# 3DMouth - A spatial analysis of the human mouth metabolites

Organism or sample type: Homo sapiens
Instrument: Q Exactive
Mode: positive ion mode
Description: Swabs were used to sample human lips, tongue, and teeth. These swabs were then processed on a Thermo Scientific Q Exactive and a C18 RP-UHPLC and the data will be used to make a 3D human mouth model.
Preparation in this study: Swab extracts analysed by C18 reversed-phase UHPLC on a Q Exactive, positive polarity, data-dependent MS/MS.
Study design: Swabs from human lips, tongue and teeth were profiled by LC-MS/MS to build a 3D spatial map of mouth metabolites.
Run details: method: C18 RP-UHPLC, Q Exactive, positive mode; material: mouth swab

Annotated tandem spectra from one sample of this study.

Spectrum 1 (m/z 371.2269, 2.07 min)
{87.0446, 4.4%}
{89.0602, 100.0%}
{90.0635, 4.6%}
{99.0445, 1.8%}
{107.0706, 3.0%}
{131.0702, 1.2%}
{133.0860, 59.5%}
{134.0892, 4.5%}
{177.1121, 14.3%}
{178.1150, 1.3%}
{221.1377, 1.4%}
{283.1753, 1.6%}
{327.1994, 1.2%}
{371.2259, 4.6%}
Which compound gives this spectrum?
Composition C16H35O9+; not identified further. Estimated probability 0.99.
Fragment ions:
- m/z 371.2259 precursor
- m/z 177.1121 C8H17O4+
- m/z 89.0602 C4H9O2+
- m/z 87.0446 C4H7O2+

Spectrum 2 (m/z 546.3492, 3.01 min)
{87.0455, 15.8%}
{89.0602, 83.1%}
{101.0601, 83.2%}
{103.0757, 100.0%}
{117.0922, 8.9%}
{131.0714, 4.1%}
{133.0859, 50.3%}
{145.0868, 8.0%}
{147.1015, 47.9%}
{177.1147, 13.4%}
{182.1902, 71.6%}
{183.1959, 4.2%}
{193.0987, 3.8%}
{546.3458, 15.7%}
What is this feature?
Composition C24H52NO12+; not identified further. Estimated probability 0.99.
Fragment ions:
- m/z 546.3458 precursor
- m/z 182.1902 C12H24N+
- m/z 177.1147 C11H15NO+•
- m/z 147.1015 C7H15O3+
- m/z 145.0868 C7H13O3+
- m/z 131.0714 C6H11O3+
- m/z 117.0922 C6H13O2+
- m/z 103.0757 C5H11O2+
- m/z 101.0601 C5H9O2+
- m/z 89.0602 C4H9O2+

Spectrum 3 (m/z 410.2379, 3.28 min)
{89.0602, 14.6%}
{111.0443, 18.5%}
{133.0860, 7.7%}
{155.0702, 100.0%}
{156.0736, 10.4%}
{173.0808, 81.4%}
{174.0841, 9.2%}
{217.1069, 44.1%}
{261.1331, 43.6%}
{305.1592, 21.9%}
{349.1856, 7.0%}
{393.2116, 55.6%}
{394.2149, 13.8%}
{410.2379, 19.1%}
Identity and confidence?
Likely formula C18H32O9 ([M+NH4]+, ion C18H36NO9+). Estimated probability 0.89.
Fragment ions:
- m/z 410.2379 precursor
- m/z 393.2116 C18H33O9+
- m/z 349.1856 C16H29O8+
- m/z 305.1592 C14H25O7+
- m/z 261.1331 C12H21O6+
- m/z 217.1069 C10H17O5+
- m/z 173.0808 C8H13O4+
- m/z 111.0443 C6H7O2+
- m/z 89.0602 C4H9O2+
Ranked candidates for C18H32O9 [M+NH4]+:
- O=C1CCCCC(=O)OCCOCCOCCOCCOCCOCCO1 (in silico), p=0.12
- other, p=0.88

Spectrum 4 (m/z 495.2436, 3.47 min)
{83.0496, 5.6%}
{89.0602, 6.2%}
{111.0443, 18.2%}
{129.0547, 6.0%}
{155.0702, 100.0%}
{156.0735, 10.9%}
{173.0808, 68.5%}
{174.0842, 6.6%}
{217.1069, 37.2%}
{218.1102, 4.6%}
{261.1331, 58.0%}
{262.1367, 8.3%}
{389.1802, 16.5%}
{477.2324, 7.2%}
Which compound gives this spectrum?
Ion formula probably C22H39O12+. Another ion of the same compound would help confirm this. Estimated probability 0.57.
Fragment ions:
- m/z 477.2324 C22H37O11+
- m/z 389.1802 C18H29O9+
- m/z 261.1331 C12H21O6+
- m/z 217.1069 C10H17O5+
- m/z 173.0808 C8H13O4+
- m/z 129.0547 C6H9O3+
- m/z 111.0443 C6H7O2+
- m/z 89.0602 C4H9O2+
- m/z 83.0496 C5H7O+

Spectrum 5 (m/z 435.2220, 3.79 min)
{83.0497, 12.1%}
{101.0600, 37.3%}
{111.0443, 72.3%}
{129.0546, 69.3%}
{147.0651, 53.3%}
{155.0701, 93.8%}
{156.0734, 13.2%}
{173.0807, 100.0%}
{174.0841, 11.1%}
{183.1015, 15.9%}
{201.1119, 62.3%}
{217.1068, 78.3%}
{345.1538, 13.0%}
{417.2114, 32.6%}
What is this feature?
Likely formula C20H34O10 ([M+H]+, ion C20H35O10+). Estimated probability 0.93.
Fragment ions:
- m/z 417.2114 C20H33O9+
- m/z 345.1538 C16H25O8+
- m/z 217.1068 C10H17O5+
- m/z 201.1119 C10H17O4+
- m/z 183.1015 C10H15O3+
- m/z 173.0807 C8H13O4+
- m/z 147.0651 C6H11O4+
- m/z 129.0546 C6H9O3+
- m/z 111.0443 C6H7O2+
- m/z 101.0600 C5H9O2+
- m/z 83.0497 C5H7O+

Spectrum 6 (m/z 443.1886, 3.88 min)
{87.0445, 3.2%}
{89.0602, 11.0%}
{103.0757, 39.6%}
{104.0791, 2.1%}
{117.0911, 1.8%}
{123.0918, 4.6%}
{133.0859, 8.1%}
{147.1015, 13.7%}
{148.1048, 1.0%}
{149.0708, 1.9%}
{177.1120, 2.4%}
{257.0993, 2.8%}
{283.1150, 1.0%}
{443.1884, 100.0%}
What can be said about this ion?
Likely formula C19H32O10 ([M+Na]+, ion C19H32NaO10+). Another ion of the same compound would help confirm this. Estimated probability 0.91.
Fragment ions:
- m/z 443.1884 precursor
- m/z 257.0993 C10H18NaO6+
- m/z 177.1120 C8H17O4+
- m/z 147.1015 C7H15O3+
- m/z 117.0911 C6H13O2+
- m/z 103.0757 C5H11O2+
- m/z 89.0602 C4H9O2+
- m/z 87.0445 C4H7O2+

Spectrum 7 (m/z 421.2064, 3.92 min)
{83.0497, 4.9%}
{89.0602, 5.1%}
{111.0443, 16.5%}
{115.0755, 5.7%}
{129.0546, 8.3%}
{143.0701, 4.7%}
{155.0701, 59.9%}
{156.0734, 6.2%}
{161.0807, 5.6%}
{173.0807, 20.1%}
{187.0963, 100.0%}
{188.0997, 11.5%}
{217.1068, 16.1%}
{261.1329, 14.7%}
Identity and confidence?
Likely formula C19H32O10 ([M+H]+, ion C19H33O10+). Likely class: Carboxylic acids and derivatives. Estimated probability 0.97.
Fragment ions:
- m/z 261.1329 C12H21O6+
- m/z 217.1068 C10H17O5+
- m/z 187.0963 C9H15O4+
- m/z 173.0807 C8H13O4+
- m/z 161.0807 C7H13O4+
- m/z 143.0701 C7H11O3+
- m/z 129.0546 C6H9O3+
- m/z 115.0755 C6H11O2+
- m/z 111.0443 C6H7O2+
- m/z 89.0602 C4H9O2+
- m/z 83.0497 C5H7O+
Ranked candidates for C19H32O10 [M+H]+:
- COC(=O)CCCCC(=O)OCCOCCOC(=O)CCCCC(=O)OCCO (in silico), p=0.13
- other, p=0.87

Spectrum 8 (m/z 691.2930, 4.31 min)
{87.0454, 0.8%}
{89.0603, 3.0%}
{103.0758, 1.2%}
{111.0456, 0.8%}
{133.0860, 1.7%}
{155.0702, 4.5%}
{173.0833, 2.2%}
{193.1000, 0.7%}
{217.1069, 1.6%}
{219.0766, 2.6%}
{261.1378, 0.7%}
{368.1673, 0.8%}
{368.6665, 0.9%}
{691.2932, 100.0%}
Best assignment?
Composition C30H52KO15+; not identified further. Another ion of the same compound would help confirm this. Estimated probability 0.90.
Fragment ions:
- m/z 691.2932 precursor
- m/z 217.1069 C10H17O5+
- m/z 193.1000 C10H18KO+
- m/z 103.0758 C5H11O2+
- m/z 89.0603 C4H9O2+

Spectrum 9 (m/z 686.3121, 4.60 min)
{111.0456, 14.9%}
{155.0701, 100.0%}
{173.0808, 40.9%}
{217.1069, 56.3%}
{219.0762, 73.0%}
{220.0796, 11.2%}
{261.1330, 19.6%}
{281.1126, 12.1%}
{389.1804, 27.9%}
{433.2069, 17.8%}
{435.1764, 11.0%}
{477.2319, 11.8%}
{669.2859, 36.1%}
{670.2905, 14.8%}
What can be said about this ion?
The ion is best explained as C36H41FN7O6+.
Fragment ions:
- m/z 669.2859 C36H38FN6O6+
- m/z 219.0762 C11H11N2O3+
- m/z 173.0808 C8H13O4+
- m/z 111.0456 C3H8FO3+

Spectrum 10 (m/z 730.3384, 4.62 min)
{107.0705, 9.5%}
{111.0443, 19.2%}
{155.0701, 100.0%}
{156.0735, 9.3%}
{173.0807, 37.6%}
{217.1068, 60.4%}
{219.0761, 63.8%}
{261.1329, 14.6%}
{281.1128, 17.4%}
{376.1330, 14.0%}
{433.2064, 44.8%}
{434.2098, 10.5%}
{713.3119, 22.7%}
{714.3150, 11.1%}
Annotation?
The ion is best explained as C38H45FN7O7+.
Fragment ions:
- m/z 713.3119 C38H42FN6O7+
- m/z 219.0761 C11H11N2O3+
- m/z 111.0443 C6H7O2+
- m/z 107.0705 C4H11O3+

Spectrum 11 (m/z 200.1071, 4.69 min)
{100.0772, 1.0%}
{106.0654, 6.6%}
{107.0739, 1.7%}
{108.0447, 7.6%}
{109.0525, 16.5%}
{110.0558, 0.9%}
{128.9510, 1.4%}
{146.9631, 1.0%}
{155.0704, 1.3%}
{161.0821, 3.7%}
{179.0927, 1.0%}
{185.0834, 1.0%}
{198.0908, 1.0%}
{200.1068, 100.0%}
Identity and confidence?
Likely formula C13H13NO ([M+H]+, ion C13H14NO+). Likely class: Benzene and substituted derivatives. Estimated probability 1.00.
Fragment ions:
- m/z 200.1068 precursor
- m/z 109.0525 C6H7NO+•
- m/z 108.0447 C6H6NO+
- m/z 107.0739 C7H9N+•
- m/z 106.0654 C7H8N+

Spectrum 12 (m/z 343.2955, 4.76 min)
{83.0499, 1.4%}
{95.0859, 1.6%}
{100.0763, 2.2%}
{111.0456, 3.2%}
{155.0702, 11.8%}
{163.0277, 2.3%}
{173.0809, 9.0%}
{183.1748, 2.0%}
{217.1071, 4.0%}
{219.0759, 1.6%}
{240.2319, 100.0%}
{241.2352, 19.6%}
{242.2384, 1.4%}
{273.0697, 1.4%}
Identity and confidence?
Composition C19H39N2O3+; not identified further. Likely class: Carboxylic acids and derivatives. Estimated probability 1.00.
Fragment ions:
- m/z 240.2319 C15H30NO+

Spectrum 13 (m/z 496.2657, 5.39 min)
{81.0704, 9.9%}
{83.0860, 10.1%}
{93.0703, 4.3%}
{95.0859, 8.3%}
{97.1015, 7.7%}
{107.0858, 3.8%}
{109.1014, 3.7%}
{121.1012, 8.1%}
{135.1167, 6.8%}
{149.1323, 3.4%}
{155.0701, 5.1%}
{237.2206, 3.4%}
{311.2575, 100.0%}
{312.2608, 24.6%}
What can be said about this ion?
Composition C22H43NO9P+; not identified further. Likely class: Glycerophospholipids. Estimated probability 1.00.
Fragment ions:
- m/z 311.2575 C19H35O3+
- m/z 135.1167 C10H15+
- m/z 121.1012 C9H13+
- m/z 97.1015 C7H13+
- m/z 95.0859 C7H11+
- m/z 93.0703 C7H9+
- m/z 83.0860 C6H11+
- m/z 81.0704 C6H9+

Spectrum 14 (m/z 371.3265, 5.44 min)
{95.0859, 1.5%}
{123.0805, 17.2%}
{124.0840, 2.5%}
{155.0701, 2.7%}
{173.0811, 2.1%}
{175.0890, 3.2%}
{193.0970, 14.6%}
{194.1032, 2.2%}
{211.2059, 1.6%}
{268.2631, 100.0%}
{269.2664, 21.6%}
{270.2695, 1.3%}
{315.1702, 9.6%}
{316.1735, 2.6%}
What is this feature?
Composition C21H43N2O3+; not identified further. Estimated probability 0.99.
Fragment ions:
- m/z 268.2631 C17H34NO+
- m/z 123.0805 C8H11O+

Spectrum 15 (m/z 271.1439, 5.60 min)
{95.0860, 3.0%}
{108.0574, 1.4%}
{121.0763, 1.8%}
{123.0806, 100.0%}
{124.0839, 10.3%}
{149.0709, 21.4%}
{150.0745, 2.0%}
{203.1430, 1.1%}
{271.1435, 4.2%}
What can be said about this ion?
Ion formula probably C16H19N2O2+. Estimated probability 0.80.
Fragment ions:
- m/z 271.1435 precursor
- m/z 149.0709 C8H9N2O+
- m/z 123.0806 C8H11O+

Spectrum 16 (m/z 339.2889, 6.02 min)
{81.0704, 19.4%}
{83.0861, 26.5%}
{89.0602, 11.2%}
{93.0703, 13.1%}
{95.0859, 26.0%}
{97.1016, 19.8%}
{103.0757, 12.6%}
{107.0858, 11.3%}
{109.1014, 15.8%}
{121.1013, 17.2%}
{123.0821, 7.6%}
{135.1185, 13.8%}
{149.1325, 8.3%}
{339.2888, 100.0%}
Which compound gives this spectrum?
Likely formula C21H40O4 ([M+H-H2O]+, ion C21H39O3+). Likely class: Glycerolipids. Estimated probability 0.94.
Fragment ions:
- m/z 339.2888 precursor
- m/z 149.1325 C11H17+
- m/z 121.1013 C9H13+
- m/z 109.1014 C8H13+
- m/z 107.0858 C8H11+
- m/z 103.0757 C5H11O2+
- m/z 97.1016 C7H13+
- m/z 95.0859 C7H11+
- m/z 93.0703 C7H9+
- m/z 83.0861 C6H11+
- m/z 81.0704 C6H9+

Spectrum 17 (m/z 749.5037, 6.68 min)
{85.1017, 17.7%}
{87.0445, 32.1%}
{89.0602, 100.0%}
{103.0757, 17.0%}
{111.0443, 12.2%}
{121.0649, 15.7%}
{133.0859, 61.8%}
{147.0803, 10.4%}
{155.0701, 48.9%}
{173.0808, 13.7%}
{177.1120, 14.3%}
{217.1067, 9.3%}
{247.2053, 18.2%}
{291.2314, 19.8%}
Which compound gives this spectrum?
Likely formula C39H72O13 ([M+H]+, ion C39H73O13+). Estimated probability 0.96.
Fragment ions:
- m/z 291.2314 C19H31O2+
- m/z 247.2053 C17H27O+
- m/z 217.1067 C10H17O5+
- m/z 177.1120 C8H17O4+
- m/z 173.0808 C8H13O4+
- m/z 147.0803 C10H11O+
- m/z 121.0649 C8H9O+
- m/z 111.0443 C6H7O2+
- m/z 103.0757 C5H11O2+
- m/z 89.0602 C4H9O2+
- m/z 87.0445 C4H7O2+
- m/z 85.1017 C6H13+

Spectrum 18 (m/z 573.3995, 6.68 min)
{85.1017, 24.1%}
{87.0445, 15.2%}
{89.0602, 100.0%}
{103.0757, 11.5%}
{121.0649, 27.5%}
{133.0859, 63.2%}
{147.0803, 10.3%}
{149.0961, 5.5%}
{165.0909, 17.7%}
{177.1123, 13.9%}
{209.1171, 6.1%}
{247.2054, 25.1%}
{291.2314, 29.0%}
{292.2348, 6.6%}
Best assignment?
Composition C31H57O9+; not identified further. Estimated probability 0.97.
Fragment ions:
- m/z 291.2314 C19H31O2+
- m/z 247.2054 C17H27O+
- m/z 209.1171 C12H17O3+
- m/z 165.0909 C10H13O2+
- m/z 149.0961 C10H13O+
- m/z 147.0803 C10H11O+
- m/z 121.0649 C8H9O+
- m/z 103.0757 C5H11O2+
- m/z 87.0445 C4H7O2+
- m/z 85.1017 C6H13+

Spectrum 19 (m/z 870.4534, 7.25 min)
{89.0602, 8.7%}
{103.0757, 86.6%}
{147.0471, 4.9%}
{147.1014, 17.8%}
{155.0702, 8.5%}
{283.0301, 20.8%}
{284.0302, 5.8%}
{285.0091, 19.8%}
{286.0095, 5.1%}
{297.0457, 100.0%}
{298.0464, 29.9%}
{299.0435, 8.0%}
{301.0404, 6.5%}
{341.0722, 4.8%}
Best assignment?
No confident match or formula.

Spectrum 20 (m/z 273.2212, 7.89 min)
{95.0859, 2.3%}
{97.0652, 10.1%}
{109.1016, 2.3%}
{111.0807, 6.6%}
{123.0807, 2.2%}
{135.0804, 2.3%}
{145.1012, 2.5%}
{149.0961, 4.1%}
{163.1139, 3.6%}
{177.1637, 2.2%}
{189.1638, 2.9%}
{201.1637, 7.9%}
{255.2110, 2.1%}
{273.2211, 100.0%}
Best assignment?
Likely formula C19H28O ([M+H]+, ion C19H29O+). Estimated probability 0.91.
Fragment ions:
- m/z 273.2211 precursor
- m/z 255.2110 C19H27+
- m/z 201.1637 C15H21+
- m/z 189.1638 C14H21+
- m/z 177.1637 C13H21+
- m/z 149.0961 C10H13O+
- m/z 145.1012 C11H13+
- m/z 135.0804 C9H11O+
- m/z 123.0807 C8H11O+
- m/z 111.0807 C7H11O+
- m/z 109.1016 C8H13+
- m/z 97.0652 C6H9O+
- m/z 95.0859 C7H11+

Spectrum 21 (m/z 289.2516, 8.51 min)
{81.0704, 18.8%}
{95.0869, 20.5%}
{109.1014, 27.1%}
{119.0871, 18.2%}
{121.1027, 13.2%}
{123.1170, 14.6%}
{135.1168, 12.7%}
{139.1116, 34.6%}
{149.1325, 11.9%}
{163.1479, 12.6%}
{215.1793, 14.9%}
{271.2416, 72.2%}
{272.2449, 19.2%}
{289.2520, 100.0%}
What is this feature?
Composition C20H33O+; not identified further. Estimated probability 1.00.
Fragment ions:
- m/z 289.2520 precursor
- m/z 271.2416 C20H31+
- m/z 215.1793 C16H23+
- m/z 163.1479 C12H19+
- m/z 149.1325 C11H17+
- m/z 139.1116 C9H15O+
- m/z 135.1168 C10H15+
- m/z 123.1170 C9H15+
- m/z 109.1014 C8H13+
- m/z 81.0704 C6H9+

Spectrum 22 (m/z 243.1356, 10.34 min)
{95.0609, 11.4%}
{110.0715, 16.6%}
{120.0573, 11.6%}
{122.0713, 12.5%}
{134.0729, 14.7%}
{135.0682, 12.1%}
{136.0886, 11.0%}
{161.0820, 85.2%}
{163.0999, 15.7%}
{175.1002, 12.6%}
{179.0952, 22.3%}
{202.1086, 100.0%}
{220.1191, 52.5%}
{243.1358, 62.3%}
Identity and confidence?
Composition C12H15N6+; not identified further. Another ion of the same compound would help confirm this. Estimated probability 0.97.
Fragment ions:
- m/z 243.1358 precursor
- m/z 202.1086 C10H12N5+
- m/z 161.0820 C8H9N4+
- m/z 122.0713 C6H8N3+
- m/z 110.0715 C5H8N3+
- m/z 95.0609 C5H7N2+
